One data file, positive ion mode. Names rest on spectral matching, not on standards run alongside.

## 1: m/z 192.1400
59.0497 23 C3H7O+
72.9174 5
90.9796 5
119.0490 84 C8H7O+ (C4H11N lost)
151.0289 7
192.1380 100 C12H18NO+ precursor
ID: Ion formula C12H18NO+; adduct and structure open. Confidence 0.91. Retention time: 12.0 min.

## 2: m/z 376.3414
57.0706 45
69.0706 22
71.0861 30 C5H11+
81.0703 48 C6H9+
83.0860 29 C6H11+
85.1017 22 C6H13+
95.0858 71 C7H11+
97.1015 34 C7H13+
109.1015 33 C8H13+
341.3037 100 C21H41O3+ (H2O + NH3 lost)
ID: Tentative: MG 18:0 (C21H42O4, [M+NH4]+). Class: monoacylglycerol. Retention time: 12.0 min.

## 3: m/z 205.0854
55.9893 2
57.0704 11 C4H9+
87.0445 15 C4H7O2+
113.9362 4
149.0231 100 C8H5O3+ (C4H8 lost)
150.0257 4
161.1633 3
166.2004 3
ID: Ion formula C12H13O3+; adduct and structure open. Confidence 1.00. Retention time: 12.2 min.

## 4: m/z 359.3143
57.0706 63 C4H9+
67.0548 39 C5H7+
71.0861 60 C5H11+
81.0703 67 C6H9+
83.0859 31 C6H11+
85.1016 38 C6H13+
95.0858 100 C7H11+
97.1014 34 C7H13+
109.1012 48 C8H13+
341.3027 39 C21H41O3+ (H2O lost)
ID: Lipid MG 18:0 (C21H42O4, [M+H]+), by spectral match. Compound class: monoacylglycerol. Retention time: 12.2 min.

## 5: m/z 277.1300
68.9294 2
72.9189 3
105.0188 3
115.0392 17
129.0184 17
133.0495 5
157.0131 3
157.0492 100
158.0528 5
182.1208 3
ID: No annotation. Retention time: 12.2 min.

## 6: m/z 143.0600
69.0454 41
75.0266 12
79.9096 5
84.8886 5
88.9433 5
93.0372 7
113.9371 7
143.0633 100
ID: No annotation. Retention time: 12.3 min.

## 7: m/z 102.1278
58.0657 6 C3H8N+ (C3H8 lost)
72.0808 2 C4H10N+ (C2H6 lost)
74.0968 11 C4H12N+ (C2H4 lost)
102.1279 100 C6H16N+ precursor
ID: Likely formula C6H15N ([M+H]+, ion C6H16N+). Likely class: Organonitrogen compounds. Confidence 0.92. Retention time: 12.3 min.
Ranked candidates for C6H15N [M+H]+: Triethylamine, CCN(CC)CC (59%); other (41%)

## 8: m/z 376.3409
57.0706 35
67.0548 21
71.0861 31 C5H11+
81.0702 44 C6H9+
83.0860 26 C6H11+
95.0858 68 C7H11+
97.1015 35 C7H13+
109.1012 47 C8H13+
341.3031 100 C21H41O3+ (H2O + NH3 lost)
342.3058 21
ID: C21H42O4, [M+NH4]+: MG 18:0 or an isomer (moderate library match). Compound class: monoacylglycerol. Retention time: 12.4 min.

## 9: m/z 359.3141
57.0706 70 C4H9+
69.0704 32 C5H9+
71.0860 65 C5H11+
81.0701 54 C6H9+
83.0860 34 C6H11+
85.1019 25 C6H13+
95.0858 100 C7H11+
97.1015 34 C7H13+
109.1016 44 C8H13+
341.3047 28 C21H41O3+ (H2O lost)
ID: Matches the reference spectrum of MG 18:0: C21H42O4, ion [M+H]+. Class: monoacylglycerol. Retention time: 12.5 min.

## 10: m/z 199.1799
69.0705 13 C5H9+
72.9194 8
74.0970 100 C4H12N+
100.0759 16 C5H10NO+ (C6H13N lost)
121.9775 8
199.1803 60 C11H23N2O+ precursor
ID: Likely formula C11H22N2O ([M+H]+, ion C11H23N2O+). Confidence 0.92. Retention time: 12.5 min.
Ranked candidates for C11H22N2O [M+H]+: 3-cyclohexyl-1,1-diethylurea, CCN(CC)C(=O)NC1CCCCC1 (43%); other (57%)

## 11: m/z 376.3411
57.0705 43
69.0703 32
71.0860 32 C5H11+
81.0704 53 C6H9+
85.1014 23 C6H13+
95.0858 72 C7H11+
97.1014 42 C7H13+
109.1014 41 C8H13+
123.1165 26 C9H15+
341.3031 100 C21H41O3+ (H2O + NH3 lost)
ID: C21H42O4, [M+NH4]+: MG 18:0 or an isomer (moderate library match). Class: monoacylglycerol. Retention time: 12.6 min.

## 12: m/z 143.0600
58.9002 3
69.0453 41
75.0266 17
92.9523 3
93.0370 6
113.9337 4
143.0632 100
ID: Not annotated. Retention time: 12.7 min.

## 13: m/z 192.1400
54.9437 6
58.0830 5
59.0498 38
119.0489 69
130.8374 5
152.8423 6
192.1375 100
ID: Unknown. Retention time: 12.7 min.

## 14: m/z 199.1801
69.0705 10 C5H9+
72.0449 5 C3H6NO+
74.0970 100 C4H12N+
95.0856 7 C7H11+
100.0760 28 C5H10NO+ (C6H13N lost)
111.0801 6 C7H11O+ (C4H12N2 lost)
111.1166 5 C8H15+ (C3H8N2O lost)
121.0278 5
148.8184 5
199.1799 40 C11H23N2O+ precursor
ID: Likely formula C11H22N2O ([M+H]+, ion C11H23N2O+). Likely class: Organic carbonic acids and derivatives. Confidence 0.93. Retention time: 12.9 min.
Ranked candidates for C11H22N2O [M+H]+: 3-cyclohexyl-1,1-diethylurea, CCN(CC)C(=O)NC1CCCCC1 (20%); other (80%)

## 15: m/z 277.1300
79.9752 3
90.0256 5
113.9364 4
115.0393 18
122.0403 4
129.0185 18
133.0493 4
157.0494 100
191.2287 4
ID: No annotation. Retention time: 13.2 min.

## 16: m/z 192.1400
55.0763 3
59.0498 25 C3H7O+
101.0596 3
113.9356 4
119.0491 84 C8H7O+ (C4H11N lost)
130.0260 3
182.8949 3
192.1378 100 C12H18NO+ precursor
ID: Ion formula C12H18NO+; adduct and structure open. Confidence 0.91. Retention time: 13.3 min.

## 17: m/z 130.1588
57.0705 4 C4H9+ (C4H11N lost)
73.0653 4
74.0969 5 C4H12N+ (C4H8 lost)
88.1122 18 C5H14N+ (C3H6 lost)
89.0601 3
113.9345 3
130.1588 100 C8H20N+ precursor
ID: Ion formula C8H20N+; adduct and structure open. Likely class: Organonitrogen compounds. Confidence 1.00. Retention time: 13.4 min.

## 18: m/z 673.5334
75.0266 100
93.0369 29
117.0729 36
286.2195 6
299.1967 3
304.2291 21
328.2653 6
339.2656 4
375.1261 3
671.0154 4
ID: Unassigned. Retention time: 13.8 min.

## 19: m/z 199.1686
69.0704 100 C5H9+
72.0450 6
74.0969 72
100.0760 13
111.1170 34 C8H15+ (C4H8O2 lost)
139.1128 8
158.1535 11
ID: Likely formula C12H22O2 ([M+H]+, ion C12H23O2+). Confidence 0.97. Retention time: 13.9 min.

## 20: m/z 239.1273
59.0499 57 C3H7O+
89.0603 9 C4H9O2+
103.0756 37 C5H11O2+
105.0337 100 C7H5O+
113.9344 6
133.0854 6 C6H13O3+
163.0751 75 C10H11O2+ (C3H8O2 lost)
181.8262 5
ID: Likely formula C13H18O4 ([M+H]+, ion C13H19O4+). Confidence 0.98. Retention time: 13.9 min.
Ranked candidates for C13H18O4 [M+H]+: 2-[2-(2-methoxyethoxy)ethoxy]-1-phenylethanone, COCCOCCOCC(=O)c1ccccc1 (14%); 1-(2-hydroxypropoxy)propan-2-yl benzoate, CC(O)COCC(C)OC(=O)c1ccccc1 (9%); other (77%)

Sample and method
The study covers: Bacteria, Fungi
Acquired on: Q Exactive Plus
Study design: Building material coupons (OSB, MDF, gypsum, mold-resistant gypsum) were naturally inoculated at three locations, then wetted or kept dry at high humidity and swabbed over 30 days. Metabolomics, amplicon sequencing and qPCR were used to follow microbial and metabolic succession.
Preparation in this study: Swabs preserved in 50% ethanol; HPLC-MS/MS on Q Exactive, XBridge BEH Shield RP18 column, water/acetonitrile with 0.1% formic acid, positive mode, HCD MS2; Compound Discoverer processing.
Material: building material coupon swab
Setting: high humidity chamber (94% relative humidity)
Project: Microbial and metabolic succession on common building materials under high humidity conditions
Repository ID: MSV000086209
